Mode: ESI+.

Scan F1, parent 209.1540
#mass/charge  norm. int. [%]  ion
209.1537  85  C13H21O2+ (precursor)
191.1433  45  C13H19O+ (loss of H2O)
177.0549  63
173.1328  38  C13H17+ (loss of 2 H2O)
153.0913  34  C9H13O2+ (loss of C4H8)
151.1120  100  C10H15O+ (loss of C3H6O)
149.1328  27  C11H17+ (loss of C2H4O2)
149.0963  21  C10H13O+ (loss of C3H8O)
149.0600  37
135.1169  21  C10H15+ (loss of C3H6O2)
135.0807  19  C9H11O+ (loss of C4H10O)
133.1014  57  C10H13+ (loss of C3H8O2)
131.0857  20  C10H11+ (loss of C3H10O2)
125.0963  19  C8H13O+ (loss of C5H8O)
123.0806  72  C8H11O+ (loss of C5H10O)
121.1014  29  C9H13+ (loss of C4H8O2)
121.0651  20  C8H9O+ (loss of C5H12O)
111.0806  22  C7H11O+ (loss of C6H10O)
109.1014  32  C8H13+
109.0650  31  C7H9O+
107.0857  39  C8H11+
105.0701  22  C8H9+
99.0806  35  C6H11O+
99.0442  83  C5H7O2+
95.0857  22  C7H11+
93.0701  41  C7H9+
85.0650  17  C5H9O+
81.0702  22  C6H9+
ID: Composition C13H21O2+; not identified further. It comes off at 154 s.

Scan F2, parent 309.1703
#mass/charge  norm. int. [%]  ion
309.1685  82  C17H25O5+ (precursor)
247.1329  20  C15H19O3+ (loss of C2H6O2)
229.1228  20  C15H17O2+ (loss of C2H8O3)
211.1122  16  C15H15O+ (loss of C2H10O4)
201.1277  15  C14H17O+
189.0913  12  C12H13O2+
187.1120  42  C13H15O+
183.1172  8  C14H15+
175.0756  100  C11H11O2+
173.1328  10  C13H17+
173.0962  10  C12H13O+
172.0885  8
161.0963  10  C11H13O+
159.1170  35  C12H15+
159.0808  24  C11H11O+
155.0706  24  C8H11O3+
147.0806  53  C10H11O+
145.1014  19  C11H13+
145.0650  8  C10H9O+
143.0858  7  C11H11+
131.0857  14  C10H11+
121.0649  13  C8H9O+
119.0857  17  C9H11+
111.0442  29  C6H7O2+
109.0650  8  C7H9O+
105.0700  11  C8H9+
95.0493  12  C6H7O+
93.0700  7  C7H9+
ID: Ion C17H25O5+, likely [M+H]+ of C17H24O5; structure open. It comes off at 155 s.

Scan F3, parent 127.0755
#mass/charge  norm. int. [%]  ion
127.0755  13  C7H11O2+ (precursor)
109.1014  17
109.0650  9  C7H9O+ (loss of H2O)
109.0286  1
99.0806  6  C6H11O+ (loss of CO)
99.0443  2
85.0650  3
85.0286  1
83.0494  100  C5H7O+ (loss of C2H4O)
81.0702  18  C6H9+ (loss of CH2O2)
79.0546  5  C6H7+ (loss of CH4O2)
ID: Composition C7H11O2+; not identified further. It comes off at 155 s.

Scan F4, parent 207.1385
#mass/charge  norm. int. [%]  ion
207.1383  100  C13H19O2+ (precursor)
189.1276  30  C13H17O+ (loss of H2O)
189.0914  12
179.1431  9  C12H19O+ (loss of CO)
171.1170  6  C13H15+ (loss of 2 H2O)
165.1277  16  C11H17O+ (loss of C2H2O)
165.0913  6  C10H13O2+ (loss of C3H6)
163.0757  11  C10H11O2+ (loss of C3H8)
161.1328  24  C12H17+ (loss of CH2O2)
161.0964  14  C11H13O+ (loss of C2H6O)
149.0964  68  C10H13O+ (loss of C3H6O)
147.1170  22  C11H15+ (loss of C2H4O2)
147.0807  15  C10H11O+ (loss of C3H8O)
137.0963  8  C9H13O+ (loss of C4H6O)
133.1014  10  C10H13+ (loss of C3H6O2)
131.0857  8  C10H11+ (loss of C3H8O2)
123.1169  10  C9H15+ (loss of C4H4O2)
123.0806  49  C8H11O+ (loss of C5H8O)
121.1013  18  C9H13+ (loss of C4H6O2)
121.0649  10  C8H9O+ (loss of C5H10O)
119.0857  25  C9H11+ (loss of C4H8O2)
109.0650  11  C7H9O+ (loss of C6H10O)
107.0857  25  C8H11+
105.0701  15  C8H9+
95.0857  48  C7H11+
95.0493  7  C6H7O+
93.0700  10  C7H9+
85.0286  6  C4H5O2+
ID: Composition C13H19O2+; not identified further. It comes off at 157 s.
Structure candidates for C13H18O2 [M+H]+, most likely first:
- 4-Oxo-b-ionone, CC(=O)C=CC1=C(C)C(=O)CCC1(C)C (0.08)
- 3,5,5-trimethyl-4-[(E)-3-oxobut-1-enyl]cyclohex-2-en-1-one, CC(=O)C=CC1C(C)=CC(=O)CC1(C)C (0.05)
- other (0.87)

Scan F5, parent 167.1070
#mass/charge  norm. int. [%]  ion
167.1069  79  C10H15O2+ (precursor)
149.0963  100  C10H13O+ (loss of H2O)
139.1119  2
131.0857  7  C10H11+ (loss of 2 H2O)
127.0755  5  C7H11O2+ (loss of C3H4)
125.0962  5  C8H13O+ (loss of C2H2O)
125.0598  2
123.1170  1
123.0806  3
123.0442  2
121.1013  31  C9H13+ (loss of CH2O2)
121.0650  2
109.0649  41  C7H9O+ (loss of C3H6O)
107.0857  95  C8H11+ (loss of C2H4O2)
107.0492  2
105.0701  7  C8H9+ (loss of C2H6O2)
99.0442  1
97.0649  6  C6H9O+ (loss of C4H6O)
95.0856  2
95.0493  2
93.0700  13  C7H9+ (loss of C3H6O2)
91.0543  4
83.0495  1
81.0701  14  C6H9+ (loss of C4H6O2)
79.0545  10  C6H7+ (loss of C4H8O2)
ID: Composition C10H15O2+; not identified further. It comes off at 158 s.

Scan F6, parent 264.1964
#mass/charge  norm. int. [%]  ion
264.1963  100  C16H26NO2+ (precursor)
172.1334  37  C9H18NO2+ (loss of C7H8)
119.0858  2
91.0544  73  C7H7+
ID: Ion C16H26NO2+, likely [M+H]+ of C16H25NO2; structure open. Class: Benzene and substituted derivatives. It comes off at 159 s.
Structure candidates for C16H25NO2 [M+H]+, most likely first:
- Butetamate, CCC(C(=O)OCCN(CC)CC)c1ccccc1 (0.39)
- other (0.61)

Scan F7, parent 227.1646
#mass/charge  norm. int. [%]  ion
209.1538  43  C13H21O2+ (loss of H2O)
209.1170  50
191.1430  22  C13H19O+ (loss of 2 H2O)
173.1324  23  C13H17+ (loss of 3 H2O)
167.0706  87
163.1123  25  C11H15O+ (loss of C2H8O2)
151.1122  44  C10H15O+ (loss of C3H8O2)
149.0961  30  C10H13O+ (loss of C3H10O2)
135.0811  32
133.1012  30  C10H13+ (loss of C3H10O3)
127.0758  25  C7H11O2+
125.0964  37  C8H13O+
123.0807  100  C8H11O+
121.1013  36  C9H13+
121.0649  23  C8H9O+
119.0856  24  C9H11+
109.1013  45  C8H13+
109.0650  36  C7H9O+
107.0857  53  C8H11+
99.0805  24  C6H11O+
99.0443  42  C5H7O2+
95.0857  22  C7H11+
95.0493  23  C6H7O+
93.0700  46  C7H9+
92.0576  48
91.0544  58  C7H7+
81.0701  24  C6H9+
79.0545  23  C6H7+
ID: Ion C13H23O3+, likely [M+H]+ of C13H22O3; structure open. It comes off at 159 s.
Structure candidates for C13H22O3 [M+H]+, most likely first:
- CC1=CC(O)CC(C)(C)C1(O)C=CC(C)O (0.10)
- other (0.90)

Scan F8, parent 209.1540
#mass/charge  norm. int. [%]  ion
209.1540  63  C13H21O2+ (precursor)
191.1433  21  C13H19O+ (loss of H2O)
173.1328  21  C13H17+ (loss of 2 H2O)
167.1433  20  C11H19O+ (loss of C2H2O)
153.0912  9  C9H13O2+ (loss of C4H8)
151.1120  100  C10H15O+ (loss of C3H6O)
149.1327  21  C11H17+ (loss of C2H4O2)
149.0964  17  C10H13O+ (loss of C3H8O)
149.0600  12
135.0807  16  C9H11O+ (loss of C4H10O)
133.1013  39  C10H13+ (loss of C3H8O2)
131.0856  11  C10H11+ (loss of C3H10O2)
125.0962  10  C8H13O+ (loss of C5H8O)
123.1169  11  C9H15+ (loss of C4H6O2)
123.0806  96  C8H11O+ (loss of C5H10O)
121.1014  22  C9H13+ (loss of C4H8O2)
121.0649  13  C8H9O+ (loss of C5H12O)
119.0857  14  C9H11+ (loss of C4H10O2)
109.1014  15  C8H13+
109.0650  20  C7H9O+
107.0857  25  C8H11+
105.0701  17  C8H9+
99.0806  13  C6H11O+
99.0442  28  C5H7O2+
95.0857  15  C7H11+
93.0701  23  C7H9+
85.0651  13  C5H9O+
81.0702  14  C6H9+
ID: Composition C13H21O2+; not identified further. It comes off at 163 s.

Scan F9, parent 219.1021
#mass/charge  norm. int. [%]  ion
219.1020  84  C13H15O3+ (precursor)
201.0912  40  C13H13O2+ (loss of H2O)
191.1069  7  C12H15O2+ (loss of CO)
189.0912  100  C12H13O2+ (loss of CH2O)
188.0832  3
187.0757  4
186.0678  13  C12H10O2+•
175.0756  11  C11H11O2+ (loss of C2H4O)
174.0678  53  C11H10O2+•
173.0963  2
170.0728  6
169.0649  14  C12H9O+ (loss of CH6O2)
163.0759  2
161.0965  4
160.0518  3
159.0807  31  C11H11O+ (loss of C2H4O2)
158.0729  10  C11H10O+•
157.0651  19  C11H9O+ (loss of C2H6O2)
145.0648  3
144.0571  4
141.0700  19  C11H9+ (loss of C2H6O3)
137.0598  3
131.0857  29  C10H11+ (loss of C3H4O3)
131.0493  3
129.0700  18  C10H9+ (loss of C3H6O3)
128.0620  3
115.0544  3
91.0543  3
ID: Composition C13H15O3+; not identified further. It comes off at 164 s.

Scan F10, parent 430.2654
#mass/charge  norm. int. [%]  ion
430.2614  2  C18H40NO10+ (precursor)
351.2009  1
327.2020  48  C14H31O8+
283.1765  2
239.1494  3
221.1386  2
195.1234  1
177.1124  14  C8H17O4+
175.0966  3
157.0862  1
133.0861  58  C6H13O3+
131.0704  6  C6H11O3+
113.0598  4  C6H9O2+
107.0704  1
103.0392  3
95.0492  1
89.0599  100  C4H9O2+
87.0443  41  C4H7O2+
ID: Ion C18H40NO10+, likely [M+NH4]+ of C18H36O10; structure open. Class: Organooxygen compounds. It comes off at 165 s.
Structure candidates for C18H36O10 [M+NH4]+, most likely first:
- COC(=O)CCOCCOCCOCCOCCOCCOCCOCCO (0.10)
- O=C(O)CCCOCCOCCOCCOCCOCCOCCOCCO (in silico) (0.06)
- CC(=O)C(O)COCCOCCOCCOCCOCCOCCOCCO (in silico) (0.03)
- other (0.81)

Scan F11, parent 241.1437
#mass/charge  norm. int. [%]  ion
241.1413  6  C13H21O4+ (precursor)
223.1319  5
223.0971  3
205.1233  4
195.1019  3
181.1220  4
181.0862  3
165.0905  4  C10H13O2+ (loss of C3H8O2)
163.1119  3
149.0962  3
143.1071  4
139.1118  3
137.0965  3
135.0805  3
127.1119  3
125.0963  29  C8H13O+
123.0807  5  C8H11O+
121.1012  4
121.0650  3
109.0651  4  C7H9O+
107.0857  34  C8H11+
99.0442  100  C5H7O2+
97.0651  4  C6H9O+
95.0856  3
95.0493  5  C6H7O+
93.0701  4  C7H9+
83.0494  5  C5H7O+
81.0702  4
ID: Ion C13H21O4+, likely [M+H]+ of C13H20O4; structure open. It comes off at 166 s.

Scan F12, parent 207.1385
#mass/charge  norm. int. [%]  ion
207.1381  73  C13H19O2+ (precursor)
189.1275  20  C13H17O+ (loss of H2O)
189.0913  23
179.1432  7  C12H19O+ (loss of CO)
179.1069  13  C11H15O2+ (loss of C2H4)
165.1276  13  C11H17O+ (loss of C2H2O)
165.0913  7  C10H13O2+ (loss of C3H6)
161.1326  10  C12H17+ (loss of CH2O2)
161.0963  39  C11H13O+ (loss of C2H6O)
149.0963  100  C10H13O+ (loss of C3H6O)
147.1170  22  C11H15+ (loss of C2H4O2)
147.0806  36  C10H11O+ (loss of C3H8O)
145.1015  6  C11H13+ (loss of C2H6O2)
143.0858  9  C11H11+ (loss of C2H8O2)
137.0963  7  C9H13O+ (loss of C4H6O)
133.1014  16  C10H13+ (loss of C3H6O2)
131.0857  11  C10H11+ (loss of C3H8O2)
123.0806  9  C8H11O+ (loss of C5H8O)
123.0442  9  C7H7O2+ (loss of C6H12)
121.1014  10  C9H13+ (loss of C4H6O2)
119.0857  22  C9H11+ (loss of C4H8O2)
109.0650  13  C7H9O+ (loss of C6H10O)
107.0857  14  C8H11+
105.0701  15  C8H9+
99.0442  10  C5H7O2+
95.0493  7  C6H7O+
93.0701  9  C7H9+
91.0543  8  C7H7+
ID: Composition C13H19O2+; not identified further. It comes off at 169 s.

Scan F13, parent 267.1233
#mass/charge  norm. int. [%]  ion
249.1483  6
249.1125  100  C14H17O4+ (loss of H2O)
231.1381  10
231.1023  8  C14H15O3+ (loss of 2 H2O)
219.1017  5  C13H15O3+ (loss of CH4O2)
204.0784  11  C12H12O3+•
191.1069  11  C12H15O2+ (loss of C2H4O3)
189.1275  10  C13H17O+ (loss of CH2O4)
189.0912  10  C12H13O2+ (loss of C2H6O3)
187.0756  20  C12H11O2+ (loss of C2H8O3)
173.0964  7  C12H13O+ (loss of C2H6O4)
171.1171  8  C13H15+ (loss of CH4O5)
171.0806  6  C12H11O+ (loss of C2H8O4)
161.0963  10  C11H13O+
159.0807  22  C11H11O+
157.0651  5  C11H9O+
153.0911  5  C9H13O2+
149.0963  6  C10H13O+
131.0857  15  C10H11+
129.0700  7  C10H9+
127.0756  5  C7H11O2+
121.1014  6  C9H13+
119.0858  5  C9H11+
109.0650  7  C7H9O+
105.0700  6  C8H9+
101.0599  6  C5H9O2+
99.0442  23  C5H7O2+
93.0700  5  C7H9+
ID: Composition C14H19O5+; not identified further. It comes off at 172 s.

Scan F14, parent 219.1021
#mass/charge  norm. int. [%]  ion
219.1020  100  C13H15O3+ (precursor)
201.0913  29  C13H13O2+ (loss of H2O)
191.1069  6  C12H15O2+ (loss of CO)
191.0705  4  C11H11O3+ (loss of C2H4)
189.0913  71  C12H13O2+ (loss of CH2O)
187.0756  38  C12H11O2+ (loss of CH4O)
186.0678  10  C12H10O2+•
177.0912  3  C11H13O2+ (loss of C2H2O)
175.0756  13  C11H11O2+ (loss of C2H4O)
174.0679  36  C11H10O2+•
173.0963  4  C12H13O+ (loss of CH2O2)
170.0728  3
169.0649  10  C12H9O+ (loss of CH6O2)
161.0964  8  C11H13O+ (loss of C2H2O2)
159.1167  5
159.0808  53  C11H11O+ (loss of C2H4O2)
158.0730  8  C11H10O+•
157.0651  16  C11H9O+ (loss of C2H6O2)
145.1015  4  C11H13+ (loss of C2H2O3)
145.0649  5  C10H9O+ (loss of C3H6O2)
144.0572  17  C10H8O+•
141.0701  22  C11H9+ (loss of C2H6O3)
131.0857  39  C10H11+ (loss of C3H4O3)
131.0495  4  C9H7O+ (loss of C4H8O2)
129.0701  19  C10H9+ (loss of C3H6O3)
128.0625  4
115.0542  4  C9H7+
91.0544  6  C7H7+
ID: Composition C13H15O3+; not identified further. It comes off at 173 s.

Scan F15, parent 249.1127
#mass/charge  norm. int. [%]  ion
249.1126  100  C14H17O4+ (precursor)
231.1020  11  C14H15O3+ (loss of H2O)
221.1174  5  C13H17O3+ (loss of CO)
219.1017  3  C13H15O3+ (loss of CH2O)
216.0786  6  C13H12O3+•
204.0785  18  C12H12O3+•
203.0706  4  C12H11O3+ (loss of C2H6O)
199.0754  4  C13H11O2+ (loss of CH6O2)
198.0681  3
189.0913  13  C12H13O2+ (loss of C2H4O2)
187.0756  27  C12H11O2+ (loss of C2H6O2)
175.0756  3  C11H11O2+ (loss of C3H6O2)
173.0600  4  C11H9O2+ (loss of C3H8O2)
171.0806  9  C12H11O+ (loss of C2H6O3)
170.0729  7  C12H10O+•
169.0766  3
161.0963  11  C11H13O+ (loss of C3H4O3)
159.0807  40  C11H11O+ (loss of C3H6O3)
157.0651  9  C11H9O+ (loss of C3H8O3)
145.0650  5  C10H9O+
144.0572  5  C10H8O+•
143.0857  5  C11H11+
141.0701  5  C11H9+
133.0650  3  C9H9O+
131.0857  20  C10H11+
129.0700  14  C10H9+
128.0622  5  C10H8+•
115.0543  3  C9H7+
ID: Composition C14H17O4+; not identified further. It comes off at 173 s.

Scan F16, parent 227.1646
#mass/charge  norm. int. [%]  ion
227.1620  9  C13H23O3+ (precursor)
209.1538  46  C13H21O2+ (loss of H2O)
191.1432  23  C13H19O+ (loss of 2 H2O)
189.1122  13
173.1331  12
169.1226  24  C10H17O2+ (loss of C3H6O)
151.1120  96  C10H15O+ (loss of C3H8O2)
149.1326  13
135.0804  9
133.1013  14
131.0857  8
127.0755  17  C7H11O2+
125.0963  100  C8H13O+
123.1169  11
123.0806  34  C8H11O+
121.1014  14
109.1014  49  C8H13+
107.0857  22  C8H11+
99.0806  34  C6H11O+
99.0441  8
97.1013  25
97.0650  14  C6H9O+
95.0857  12  C7H11+
93.0701  18  C7H9+
85.0651  10  C5H9O+
83.0856  8  C6H11+
81.0702  13  C6H9+
79.0546  9  C6H7+
ID: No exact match. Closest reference: 10-Hydroxydecanoic acid, O=C(O)CCCCCCCCCO ([M+H-H2O]+ 171.1380), shifted by +56.0262 (+C3H4O). That gives C13H23O3+. The link is tentative. It comes off at 174 s.

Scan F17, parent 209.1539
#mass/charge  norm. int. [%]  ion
209.1538  56  C13H21O2+ (precursor)
191.1432  26  C13H19O+ (loss of H2O)
173.1327  16  C13H17+ (loss of 2 H2O)
167.1433  11  C11H19O+ (loss of C2H2O)
163.1483  4  C12H19+ (loss of CH2O2)
151.1120  100  C10H15O+ (loss of C3H6O)
149.1327  17  C11H17+ (loss of C2H4O2)
149.0963  6  C10H13O+ (loss of C3H8O)
137.0962  5  C9H13O+ (loss of C4H8O)
135.1169  7  C10H15+ (loss of C3H6O2)
135.0806  6  C9H11O+ (loss of C4H10O)
133.1013  23  C10H13+ (loss of C3H8O2)
131.0857  8  C10H11+ (loss of C3H10O2)
123.1168  6  C9H15+ (loss of C4H6O2)
123.0806  72  C8H11O+ (loss of C5H10O)
121.1013  17  C9H13+ (loss of C4H8O2)
119.0857  9  C9H11+ (loss of C4H10O2)
111.0806  5  C7H11O+ (loss of C6H10O)
109.1013  15  C8H13+
109.0649  11  C7H9O+
107.0857  18  C8H11+
105.0700  10  C8H9+
99.0806  12  C6H11O+
99.0442  19  C5H7O2+
95.0857  12  C7H11+
93.0700  14  C7H9+
85.0650  6  C5H9O+
81.0701  9  C6H9+
ID: Composition C13H21O2+; not identified further. It comes off at 175 s.

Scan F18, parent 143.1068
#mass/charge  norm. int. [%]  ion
143.1068  68  C8H15O2+ (precursor)
128.0622  10
125.0962  69  C8H13O+ (loss of H2O)
120.0238  4
115.0755  100  C6H11O2+ (loss of C2H4)
115.0542  2
109.0648  1
107.0856  94  C8H11+ (loss of 2 H2O)
105.0700  2
101.0962  12  C6H13O+ (loss of C2H2O)
99.0440  4
97.1013  42  C7H13+ (loss of CH2O2)
97.0649  55  C6H9O+ (loss of C2H6O)
91.0543  2
88.0233  1
85.0650  81  C5H9O+ (loss of C3H6O)
83.0858  19  C6H11+ (loss of C2H4O2)
83.0494  23  C5H7O+ (loss of C3H8O)
81.0701  8  C6H9+ (loss of C2H6O2)
79.0545  8  C6H7+ (loss of C2H8O2)
79.0181  4
ID: Composition C8H15O2+; not identified further. It comes off at 175 s.

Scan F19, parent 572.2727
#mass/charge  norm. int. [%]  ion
405.1918  7  C22H29O7+
375.1823  4  C21H27O6+
355.1547  4
323.1272  2
233.1170  3
221.1178  15  C13H17O3+
203.1071  3
201.0923  2
195.1017  6  C11H15O3+
193.0862  72  C11H13O3+
181.0864  6  C10H13O3+
179.0707  2
177.0912  100  C11H13O2+
175.0756  3
167.0705  70  C9H11O3+
163.0755  15  C10H11O2+
161.0596  8  C10H9O2+
151.0758  4  C9H11O2+
145.0651  2
137.0600  9  C8H9O2+
133.0650  5  C9H9O+
131.0491  2
123.0430  2
107.0493  2
105.0703  2
103.0543  1
89.0599  4
87.0442  2
ID: Ion C27H42NO12+, likely [M+NH4]+ of C27H38O12; structure open. It comes off at 177 s.

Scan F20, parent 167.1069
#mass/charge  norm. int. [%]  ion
167.1069  94  C10H15O2+ (precursor)
149.1327  23
149.0963  54  C10H13O+ (loss of H2O)
149.0600  6
139.1120  6  C9H15O+ (loss of CO)
131.0857  24  C10H11+ (loss of 2 H2O)
125.0963  59  C8H13O+ (loss of C2H2O)
123.1169  8  C9H15+ (loss of CO2)
123.0805  18  C8H11O+ (loss of C2H4O)
121.1013  42  C9H13+ (loss of CH2O2)
121.0649  3
111.0805  6  C7H11O+ (loss of C3H4O)
109.1013  11  C8H13+ (loss of C2H2O2)
109.0649  100  C7H9O+ (loss of C3H6O)
107.0857  85  C8H11+ (loss of C2H4O2)
107.0493  4
105.0701  8  C8H9+ (loss of C2H6O2)
97.1013  24  C7H13+ (loss of C3H2O2)
97.0649  8  C6H9O+ (loss of C4H6O)
95.0856  10  C7H11+ (loss of C3H4O2)
95.0493  4  C6H7O+ (loss of C4H8O)
93.0700  22  C7H9+ (loss of C3H6O2)
91.0543  12  C7H7+ (loss of C3H8O2)
85.0650  6  C5H9O+ (loss of C5H6O)
84.9599  5
83.0493  3
81.0701  40  C6H9+ (loss of C4H6O2)
79.0545  21  C6H7+ (loss of C4H8O2)
ID: Composition C10H15O2+; not identified further. It comes off at 177 s.

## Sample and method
Organism listed for the study: Homo sapiens
Mass spectrometer: Q Exactive
Study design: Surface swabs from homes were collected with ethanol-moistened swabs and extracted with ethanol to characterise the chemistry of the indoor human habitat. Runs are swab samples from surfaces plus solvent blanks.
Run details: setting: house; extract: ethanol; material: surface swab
Title: Homechem LCMS data
